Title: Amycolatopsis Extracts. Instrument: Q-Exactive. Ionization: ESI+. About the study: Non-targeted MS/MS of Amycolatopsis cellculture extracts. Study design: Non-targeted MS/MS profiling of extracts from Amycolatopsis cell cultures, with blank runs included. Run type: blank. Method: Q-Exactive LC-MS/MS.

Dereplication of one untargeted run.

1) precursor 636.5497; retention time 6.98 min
strong (>33%):
517.4620 [C34H61O3+]
medium (8-33%):
121.1013 [C9H13+] 149.0960 [C10H13O+] 163.1120 [C11H15O+] 191.1067 [C12H15O2+] 209.1174 [C12H17O3+] 237.1123 [C13H17O4+] 247.1689 [C16H23O2+] 263.1645 [C16H23O3+] 461.3990 [C30H53O3+]
ID: Likely formula C39H70O5 ([M+NH4]+, ion C39H74NO5+).

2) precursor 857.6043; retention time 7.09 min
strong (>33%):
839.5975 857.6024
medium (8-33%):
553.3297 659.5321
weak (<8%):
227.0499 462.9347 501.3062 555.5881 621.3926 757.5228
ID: Not annotated.

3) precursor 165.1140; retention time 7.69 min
strong (>33%):
83.0606 [C4H7N2+ loss of C4H6N2] 148.0870 [C8H10N3+ loss of NH3] 165.1137 [C8H13N4+ (precursor)]
medium (8-33%):
124.0870 [C6H10N3+ loss of C2H3N]
weak (<8%):
107.0605 [C6H7N2+ loss of C2H6N2] 123.0917 [C7H11N2+ loss of CH2N2] 147.0917
ID: Composition C8H13N4+; not identified further.

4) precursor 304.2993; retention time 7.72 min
strong (>33%):
91.0544 [C7H7+] 304.2995 [C21H38N+ (precursor)]
medium (8-33%):
212.2375 [C14H30N+ loss of C7H8]
weak (<8%):
90.9767
ID: [M]+ of C21H38N: Benzododecinium, CCCCCCCCCCCC[N+](C)(C)Cc1ccccc1, or an isomer much like it. Likely class: Benzene and substituted derivatives.
Chance of each structure for C21H38N [M]+: Benzododecinium, CCCCCCCCCCCC[N+](C)(C)Cc1ccccc1 (49%); something else (51%)

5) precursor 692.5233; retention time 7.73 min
strong (>33%):
551.5037 [C35H67O4+]
medium (8-33%):
81.0701 [C6H9+] 83.0857 [C6H11+] 85.1014 [C6H13+] 95.0856 [C7H11+] 97.1013 [C7H13+] 109.1013 [C8H13+]
weak (<8%):
111.1169 [C8H15+] 123.1169 [C9H15+] 268.2635 [C17H34NO+]
ID: [M+H]+ of PE 32:0, C37H74NO8P (rule-based lipid annotation).

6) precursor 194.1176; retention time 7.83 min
strong (>33%):
135.0441 [C8H7O2+ loss of C3H9N] 194.1176 [C11H16NO2+ (precursor)]
medium (8-33%):
111.9684
weak (<8%):
84.9598 107.0490 [C7H7O+ loss of C4H9NO] 125.9643 129.9791 130.0166 170.9712 188.9243
ID: Composition C11H16NO2+; not identified further.
Chance of each structure for C11H16NO2 [M]+: (4-carboxyphenyl)methyl-trimethylazanium, C[N+](C)(C)Cc1ccc(C(=O)O)cc1 (37%); something else (63%)
